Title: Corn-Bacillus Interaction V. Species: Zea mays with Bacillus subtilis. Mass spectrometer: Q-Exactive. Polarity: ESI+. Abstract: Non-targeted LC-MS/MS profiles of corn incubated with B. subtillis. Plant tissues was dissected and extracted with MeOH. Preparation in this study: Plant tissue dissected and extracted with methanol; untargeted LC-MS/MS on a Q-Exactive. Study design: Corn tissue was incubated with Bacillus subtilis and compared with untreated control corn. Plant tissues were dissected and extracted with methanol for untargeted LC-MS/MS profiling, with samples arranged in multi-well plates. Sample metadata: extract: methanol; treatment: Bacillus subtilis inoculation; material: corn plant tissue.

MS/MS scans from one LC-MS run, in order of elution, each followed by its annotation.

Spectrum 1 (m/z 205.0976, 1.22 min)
118.0652 <9> C8H8N+; 128.9498 <3>; 132.0812 <4> C9H10N+
144.0809 <12> C10H10N+; 144.1020 <3>; 146.0602 <73> C9H8NO+
147.0636 <10>; 147.0807 <3>; 149.0231 <3>
158.9765 <3>; 159.0920 <7> C10H11N2+; 163.9401 <4>
166.0500 <19>; 170.0603 <4> C11H8NO+; 181.9511 <3>
181.9927 <3>; 188.0707 <100> C11H10NO2+; 189.0743 <17>
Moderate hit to Tryptophan, NC(Cc1c[nH]c2ccccc12)C(=O)O; C11H12N2O2 as [M+H]+. The formula is firmer than the structure. The isomer O=C(O)CNCc1c[nH]c2ccccc12 fits about as well. Class: Organoheterocyclic compounds / Indoles and derivatives.

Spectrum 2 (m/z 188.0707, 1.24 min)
83.0858 <6>; 84.9599 <9>; 88.9536 <7>
109.1012 <7>; 112.0393 <35> C5H6NO2+; 118.0653 <22> C8H8N+
139.0181 <6>; 144.0808 <22> C10H10N+; 146.0602 <100> C9H8NO+
147.0636 <12>; 149.0469 <7>; 153.0913 <9>
155.0601 <6>; 167.0555 <24>; 169.0351 <7>
169.0974 <6>; 170.0625 <5>; 188.0707 <29> C11H10NO2+ precursor
Composition C11H10NO2+; not identified further. Estimated probability 1.00.

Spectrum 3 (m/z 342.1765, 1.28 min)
85.0286 <14> C4H5O2+; 91.0392 <1>; 97.0285 <4>
99.0441 <1>; 99.0805 <11> C6H11O+; 109.0285 <1>
117.0911 <100> C6H13O2+; 118.0944 <8>; 127.0391 <4> C6H7O3+
127.0755 <4>; 136.0394 <5>; 145.0497 <5> C6H9O4+
163.0966 <11> C7H15O4+; 164.0343 <57> C8H6NO3+; 165.0377 <3>
180.0291 <2>; 182.0449 <7> C8H8NO4+
Composition C13H28NO9+; not identified further. Class: Fatty Acyls. Estimated probability 0.97.

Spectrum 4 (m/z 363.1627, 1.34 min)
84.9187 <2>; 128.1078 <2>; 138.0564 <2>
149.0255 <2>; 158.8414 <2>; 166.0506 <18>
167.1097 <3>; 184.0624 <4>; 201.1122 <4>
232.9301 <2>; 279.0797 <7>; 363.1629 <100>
Not annotated.

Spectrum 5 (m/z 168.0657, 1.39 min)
84.9598 <22>; 89.0598 <2>; 92.0495 <2>
102.9703 <5>; 109.0650 <1>; 110.0601 <100> C6H8NO+
111.0442 <2>; 111.0634 <8>; 120.9809 <3>
122.0600 <3>; 126.0551 <1>; 128.0192 <2>
141.0547 <3>; 143.9967 <1>; 168.0658 <12> C8H10NO3+ precursor
Ion C8H10NO3+, likely [M+H]+ of C8H9NO3; structure open. Estimated probability 0.99.

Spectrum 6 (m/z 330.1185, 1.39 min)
85.0285 <8> C4H5O2+; 92.0496 <1>; 97.0284 <2>
98.9844 <1>; 110.0601 <82> C6H8NO+; 111.0635 <6>
122.0602 <1>; 127.0392 <1>; 168.0656 <100> C8H10NO3+
169.0492 <1>; 169.0691 <10>; 223.0638 <26>
225.0429 <14> C13H7NO3+•; 227.0217 <2>; 299.0610 <9>
308.9006 <2>
Ion C14H20NO8+, likely [M+H]+ of C14H19NO8; structure open. Class: Organooxygen compounds. Estimated probability 0.98.
Candidates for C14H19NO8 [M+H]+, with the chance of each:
O=C(CO)Nc1ccccc1OC1OC(CO)C(O)C(O)C1O (in silico), p=0.17
O=C(CO)Nc1ccc(OC2OC(CO)C(O)C(O)C2O)cc1 (in silico), p=0.03
something else, p=0.80

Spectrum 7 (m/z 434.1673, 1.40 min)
81.0344 <3>; 99.0443 <5> C5H7O2+; 117.0547 <4> C5H9O3+
120.0458 <7>; 132.0444 <15> C8H6NO+; 138.0551 <6> C7H8NO2+
150.0550 <24> C8H8NO2+; 172.0778 <3>; 200.0740 <5>
218.0813 <24> C12H12NO3+; 219.0881 <4>; 236.0925 <5> C12H14NO4+
254.1024 <12> C12H16NO5+; 272.0850 <5>; 272.1126 <100> C12H18NO6+
273.1159 <18>; 281.0337 <5>; 390.0479 <5>
Ion C18H28NO11+, likely [M+H]+ of C18H27NO11; structure open. Estimated probability 1.00.
Candidates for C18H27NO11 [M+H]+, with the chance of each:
O=C(O)c1ccccc1NCC(O)C(OC1OC(CO)C(O)C(O)C1O)C(O)CO (in silico), p=0.11
O=C(O)c1ccccc1NCC(O)C(O)C(O)COC1OC(CO)C(O)C(O)C1O (in silico), p=0.06
O=C(O)c1ccccc1NCC(O)C(O)C(CO)OC1OC(CO)C(O)C(O)C1O (in silico), p=0.03
something else, p=0.80

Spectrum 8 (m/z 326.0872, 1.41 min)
81.0344 <2>; 85.0285 <18> C4H5O2+; 92.0502 <1>
97.0285 <6> C5H5O2+; 98.9853 <2>; 99.0451 <1>
105.0195 <2>; 109.0286 <2>; 111.0453 <2>
127.0390 <6> C6H7O3+; 136.0394 <11> C7H6NO2+; 145.0496 <3>
148.0411 <1>; 150.0566 <1>; 164.0343 <100> C8H6NO3+
165.0404 <12>; 251.1043 <1>
Ion C14H16NO8+, likely [M+H]+ of C14H15NO8; structure open. Estimated probability 0.94.
Candidates, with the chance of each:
DIBOA + O-Hex, O=C1C(OC2OC(CO)C(O)C(O)C2O)Oc2ccccc2N1O as [M+H-H2O]+, p=0.06
O=C1Nc2c(OC3OC(CO)C(O)C(O)C3O)cccc2C1=O as [M+H]+ (in silico), p=0.04
O=C1Nc2ccc(OC3OC(CO)C(O)C(O)C3O)cc2C1=O as [M+H]+ (in silico), p=0.03
something else, p=0.87

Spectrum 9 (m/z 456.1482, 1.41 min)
125.0245 <2>; 157.0499 <8> C7H9O4+; 171.0675 <3>
294.0470 <3>; 294.0942 <100> C12H17NNaO6+; 295.0669 <1>
295.0977 <17>; 456.1489 <26> C18H27NNaO11+ precursor
Ion C18H27NNaO11+, likely [M+Na]+ of C18H27NO11; structure open. This ion alone may not settle the call. Estimated probability 0.93.

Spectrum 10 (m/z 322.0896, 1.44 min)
101.0607 <2>; 115.0765 <4> C6H11O2+; 116.0720 <8>
127.0765 <3>; 143.0318 <22> C4H8NaO4+; 144.0825 <4>
149.0256 <2>; 160.0371 <91> C7H7NNaO2+; 161.0424 <7>
181.0990 <3>; 185.0421 <90> C6H10NaO5+; 186.0480 <10>
202.0473 <18> C9H9NNaO3+; 203.0532 <6>; 227.0933 <2>
255.0897 <4>; 299.0661 <10>; 322.0896 <100> C13H17NNaO7+ precursor
Ion C13H17NNaO7+, likely [M+Na]+ of C13H17NO7; structure open. Estimated probability 0.97.
Candidates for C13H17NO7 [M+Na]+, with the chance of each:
anthraniloyl-O-glucose, Nc1ccccc1C(=O)OC1OC(CO)C(O)C(O)C1O, p=0.36
O=C(O)c1ccccc1NC1OC(CO)C(O)C(O)C1O, p=0.07
something else, p=0.57

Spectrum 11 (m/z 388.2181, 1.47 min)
85.0285 <5> C4H5O2+; 89.0598 <25> C4H9O2+; 103.0754 <58> C5H11O2+
104.0786 <4>; 133.0860 <19> C6H13O3+; 147.1017 <9> C7H15O3+
163.0391 <26> C9H7O3+; 164.0425 <4>; 165.1124 <3>
167.0555 <3>; 177.1123 <3>; 182.0450 <6> C8H8NO4+
209.1385 <100> C9H21O5+; 210.0397 <4>; 210.1419 <11>
223.0639 <5>; 225.0432 <6>; 299.0613 <5>
Ion C15H34NO10+, likely [M+NH4]+ of C15H30O10; structure open. Class: Organooxygen compounds. Estimated probability 0.99.
Candidates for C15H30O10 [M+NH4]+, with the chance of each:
COCCOCCOCCOCCOC1OC(CO)C(O)C(O)C1O (in silico), p=0.22
something else, p=0.78

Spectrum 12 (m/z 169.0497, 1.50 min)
84.9598 <1>; 88.9527 <2>; 89.0710 <2>
109.0285 <2>; 110.0601 <5>; 111.0077 <5> C5H3O3+
111.0441 <1>; 124.0758 <1>; 126.0312 <13> C6H6O3+•
128.0193 <2>; 141.0547 <100> C7H9O3+; 142.0581 <10>
169.0496 <83> C8H9O4+ precursor
Composition C8H9O4+; not identified further. Class: Organooxygen compounds. Estimated probability 1.00.

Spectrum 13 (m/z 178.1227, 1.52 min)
88.0215 <1>; 89.0598 <1>; 91.0543 <13> C7H7+
92.0577 <1>; 105.0700 <18> C8H9+; 106.0734 <1>
119.0492 <44> C8H7O+; 120.0525 <5>; 120.0809 <5> C8H10N+
121.0648 <1>; 128.9503 <1>; 129.0701 <1>
131.9744 <1>; 145.0283 <1>; 146.0965 <3> C10H12N+
150.0551 <4>; 160.0392 <2>; 178.1227 <100> C11H16NO+ precursor
Composition C11H16NO+; not identified further. Estimated probability 1.00.
Candidates, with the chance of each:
(2-formylphenyl)methyl-trimethylazanium, C[N+](C)(C)Cc1ccccc1C=O as [M]+, p=0.20
trimethyl-(4-methylbenzoyl)azanium, Cc1ccc(C(=O)[N+](C)(C)C)cc1 as [M]+, p=0.15
3-methyl-N-propylbenzamide, CCCNC(=O)c1cccc(C)c1 as [M+H]+, p=0.03
something else, p=0.62

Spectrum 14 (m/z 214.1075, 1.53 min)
81.0710 <5>; 84.9600 <6>; 90.9478 <7>
95.0855 <8> C7H11+; 99.0441 <49> C5H7O2+; 102.0560 <5> C4H8NO2+
109.1026 <5>; 127.0390 <100> C6H7O3+; 128.0428 <6>
140.0707 <8> C7H10NO2+; 149.9612 <19>; 150.9693 <8>
155.0339 <14> C7H7O4+; 167.9741 <14>; 169.0496 <27> C8H9O4+
172.9773 <14>; 182.1202 <5>; 191.9721 <8>
Composition C10H16NO4+; not identified further. Estimated probability 0.98.

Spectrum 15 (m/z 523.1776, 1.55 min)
80.0503 <1>; 85.0286 <5> C4H5O2+; 97.0295 <2>
127.0390 <2>; 136.0392 <3>; 145.0496 <2>
164.0344 <100> C8H6NO3+; 165.0380 <11>; 182.0225 <1>
182.0449 <39> C8H8NO4+; 183.0486 <4>
DIBOA + O-Hex-Hex, O=C1C(OC2OC(CO)C(OC3OC(CO)C(O)C(O)C3O)C(O)C2O)Oc2ccccc2N1O or a close isomer (C20H27NO14, [M+NH4]+). Class: Benzoxazines. Estimated probability 0.90.
Candidates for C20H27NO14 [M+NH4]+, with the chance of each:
DIBOA + O-Hex-Hex, O=C1C(OC2OC(CO)C(OC3OC(CO)C(O)C(O)C3O)C(O)C2O)Oc2ccccc2N1O, p=0.37
O=C1C(OC2OC(COC3OC(CO)C(O)C(O)C3O)C(O)C(O)C2O)Oc2ccccc2N1O (in silico), p=0.03
something else, p=0.60

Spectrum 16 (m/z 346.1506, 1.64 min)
85.0286 <100> C4H5O2+; 86.0970 <12>; 91.0398 <13> C3H7O3+
97.0285 <28> C5H5O2+; 102.0914 <27>; 107.0492 <71> C7H7O+
120.0456 <14>; 127.0391 <33> C6H7O3+; 138.0562 <7>
145.0496 <63> C6H9O4+; 148.0412 <17>; 149.0598 <44> C9H9O2+
166.0521 <16>; 167.0723 <14> C12H9N+•; 180.0892 <18>
184.0988 <7>; 215.0730 <8>; 233.0844 <8>
Composition C15H24NO8+; not identified further. Class: Organooxygen compounds. Estimated probability 1.00.

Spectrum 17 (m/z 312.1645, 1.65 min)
84.9606 <7>; 85.0286 <100> C4H5O2+; 86.0327 <6>
87.0805 <24> C5H11O+; 91.0400 <7> C3H7O3+; 97.0284 <24> C5H5O2+
109.0286 <8> C6H5O2+; 127.0391 <37> C6H7O3+; 133.0876 <6>
145.0496 <64> C6H9O4+; 150.0551 <21> C8H8NO2+; 163.0624 <8>
181.0863 <7> C10H13O3+; 192.9113 <12>; 220.9098 <7>
238.9175 <8>; 248.9004 <22>; 266.9108 <17>
Composition C12H26NO8+; not identified further. Estimated probability 1.00.

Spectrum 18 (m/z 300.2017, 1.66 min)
85.0294 <5> C4H5O2+; 86.0976 <3>; 89.0598 <100> C4H9O2+ (piece *CCOCCO)
90.0641 <5>; 107.0710 <1>; 133.0860 <61> C6H13O3+ (piece *CCOCCOCCO)
134.0912 <4>; 154.0879 <3>; 177.1121 <18>
195.1230 <4> C8H19O5+ (piece *OCCOCCOCCOCCO); 232.9316 <1>; 237.9085 <8>
239.1529 <4>; 255.9216 <1>; 283.1460 <3>
283.1747 <53> C12H27O7+; 284.1783 <9>; 285.1837 <1>
[M+NH4]+ of C12H26O7: Hexaethylene glycol, OCCOCCOCCOCCOCCOCCO. Class: Organooxygen compounds. Estimated probability 0.93.
Candidates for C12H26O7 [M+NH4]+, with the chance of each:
Hexaethylene glycol, OCCOCCOCCOCCOCCOCCO, p=0.93
something else, p=0.07

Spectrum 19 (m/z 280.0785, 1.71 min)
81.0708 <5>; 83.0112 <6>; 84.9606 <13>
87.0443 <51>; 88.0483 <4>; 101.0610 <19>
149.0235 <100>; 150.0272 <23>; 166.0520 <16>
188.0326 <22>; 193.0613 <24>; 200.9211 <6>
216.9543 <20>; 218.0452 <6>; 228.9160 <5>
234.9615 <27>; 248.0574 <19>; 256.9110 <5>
Unassigned.

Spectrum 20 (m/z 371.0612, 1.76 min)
85.0286 <1>; 89.0386 <3>; 91.0576 <3>
103.0392 <1>; 117.0338 <3>; 117.0911 <10>
135.0442 <9> C8H7O2+; 145.0287 <11> C9H5O2+; 146.0325 <1>
147.0443 <16> C9H7O2+; 159.1040 <1>; 163.0392 <100> C9H7O3+
164.0425 <12>; 175.1356 <1>; 193.1436 <16>
285.0088 <2>; 355.0767 <1>
Ion C15H15O11+, likely [M+H]+ of C15H14O11; structure open. Estimated probability 0.96.
Candidates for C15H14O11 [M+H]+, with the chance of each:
2-O-Caffeoylhydroxycitric acid, O=C(O)CC(O)(C(=O)O)C(OC(=O)C=Cc1ccc(O)c(O)c1)C(=O)O, p=0.17
something else, p=0.83

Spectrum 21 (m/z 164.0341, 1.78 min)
80.0497 <73> C5H6N+; 81.0338 <1>; 81.0530 <5>
89.0387 <1>; 90.0338 <1>; 92.0495 <2>
108.0444 <10> C6H6NO+; 111.0441 <3>; 117.0335 <1>
119.0365 <1>; 120.0445 <31> C7H6NO+; 135.0441 <4>
136.0394 <45> C7H6NO2+; 137.0428 <4>; 145.0286 <2>
147.0442 <1>; 148.0394 <29>; 164.0343 <100> C8H6NO3+ precursor
Composition C8H6NO3+; not identified further. Estimated probability 1.00.

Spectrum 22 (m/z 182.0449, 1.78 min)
80.0497 <24> C5H6N+; 81.0529 <1>; 108.0444 <4> C6H6NO+
111.0441 <2>; 113.9637 <4>; 131.9743 <2>
136.0394 <21> C7H6NO2+; 137.0428 <2>; 159.9692 <1>
164.0343 <100> C8H6NO3+; 165.0378 <12>
[M+H]+ of C8H7NO4. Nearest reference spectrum DIBOA, O=C1C(O)Oc2ccccc2N1O; the fit is partial, so an isomer is as likely. Belongs to Organoheterocyclic compounds > Benzoxazines.

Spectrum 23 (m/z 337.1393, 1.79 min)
85.0286 <7> C4H5O2+; 97.0288 <3>; 101.0611 <1>
113.0975 <2>; 127.0393 <3>; 141.0910 <3>
145.0515 <2>; 145.0761 <5> C9H9N2+; 147.0452 <1>
157.0762 <19> C10H9N2+; 158.0803 <2>; 159.1021 <3>
175.0868 <100> C10H11N2O+; 176.0904 <13>; 177.0546 <2>
299.0609 <3>; 337.1389 <5> C16H21N2O6+ precursor
Ion C16H21N2O6+, likely [M+H]+ of C16H20N2O6; structure open. Estimated probability 0.97.

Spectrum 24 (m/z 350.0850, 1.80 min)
129.0912 <2> C7H13O2+; 153.0912 <1> C9H13O2+; 170.0238 <1>
185.0422 <8> C6H10NaO5+; 186.0457 <1>; 188.0321 <13> C8H7NNaO3+
189.0358 <1>; 203.0554 <1>; 350.0852 <100> C14H17NNaO8+ precursor
Ion C14H17NNaO8+, likely [M+Na]+ of C14H17NO8; structure open. Estimated probability 0.98.
Candidates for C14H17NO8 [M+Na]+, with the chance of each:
HBOA + O-Hex, O=C1Nc2ccccc2OC1OC1OC(CO)C(O)C(O)C1O, p=0.34
O=C1Oc2ccccc2NC1OC1OC(CO)C(O)C(O)C1O, p=0.05
something else, p=0.61

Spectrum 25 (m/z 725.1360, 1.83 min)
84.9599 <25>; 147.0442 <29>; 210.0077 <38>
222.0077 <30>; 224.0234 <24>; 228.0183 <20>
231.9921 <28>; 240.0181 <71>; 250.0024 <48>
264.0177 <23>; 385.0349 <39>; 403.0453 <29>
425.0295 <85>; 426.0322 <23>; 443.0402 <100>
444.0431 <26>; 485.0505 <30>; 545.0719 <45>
No confident match or formula.

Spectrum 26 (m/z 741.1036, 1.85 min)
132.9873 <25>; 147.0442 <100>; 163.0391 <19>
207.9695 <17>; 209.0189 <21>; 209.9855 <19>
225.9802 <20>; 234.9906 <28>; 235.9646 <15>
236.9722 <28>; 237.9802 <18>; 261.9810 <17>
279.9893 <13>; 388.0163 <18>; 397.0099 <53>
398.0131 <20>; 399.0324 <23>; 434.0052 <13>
Unassigned.

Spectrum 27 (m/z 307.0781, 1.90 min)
84.9599 <12>; 101.0608 <4> C5H9O2+; 105.0708 <2>
115.0873 <1>; 130.0668 <3>; 145.0262 <13> C7H6NaO2+
147.0458 <5>; 149.1093 <4>; 157.0764 <6>
158.0606 <6>; 175.0868 <5>; 185.0421 <100> C6H10NaO5+
186.0452 <6>; 226.0116 <1>; 261.0911 <3>
266.0021 <1>; 274.1226 <1>; 307.0782 <94> C13H16NaO7+ precursor
Ion C13H16NaO7+, likely [M+Na]+ of C13H16O7; structure open. Class: Organooxygen compounds. Estimated probability 0.95.
Candidates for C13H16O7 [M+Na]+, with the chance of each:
Benzoyl-beta-D-glucoside, O=C(OC1OC(CO)C(O)C(O)C1O)c1ccccc1, p=0.28
Helicin, O=Cc1ccccc1OC1OC(CO)C(O)C(O)C1O, p=0.21
Helicid, O=Cc1ccc(OC2OC(CO)C(O)C(O)C2O)cc1, p=0.04
something else, p=0.47

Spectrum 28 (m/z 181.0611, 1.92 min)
80.0497 <10> C5H6N+; 90.9477 <2>; 108.0444 <2>
111.9683 <2>; 113.9638 <39>; 131.9743 <17>
136.0394 <11> C7H6NO2+; 136.0757 <4>; 140.0343 <100> C6H6NO3+
141.0379 <8>; 141.9587 <8>; 159.9693 <10>
163.0504 <2>; 164.0343 <57> C8H6NO3+; 165.0381 <3>
167.0452 <41> C7H7N2O3+; 168.0490 <4>; 181.0609 <35> C8H9N2O3+ precursor
Composition C8H9N2O3+; not identified further. Class: Pyridines and derivatives. Estimated probability 0.98.

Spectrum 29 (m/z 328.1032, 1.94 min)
84.9607 <6>; 85.0286 <18> C4H5O2+; 97.0294 <5> C5H5O2+
98.9842 <7>; 103.0401 <5> C4H7O3+; 121.0660 <4>
124.0884 <4>; 127.0403 <4>; 147.0463 <4>
148.0411 <5>; 165.1154 <4>; 166.0501 <100> C8H8NO3+
167.0531 <10>; 207.1248 <7>; 208.0605 <19> C10H10NO4+
249.1095 <11>; 266.0014 <6>; 279.2057 <8>
Ion C14H18NO8+, likely [M+H]+ of C14H17NO8; structure open. Estimated probability 0.94.
Candidates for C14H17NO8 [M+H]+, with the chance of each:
COc1ccc2c(c1)oc(=O)n2C1OC(CO)C(O)C(O)C1O, p=0.28
COc1ccc(N2C(=O)OC3C(O)C(O)C(CO)OC32)c(O)c1, p=0.17
something else, p=0.55
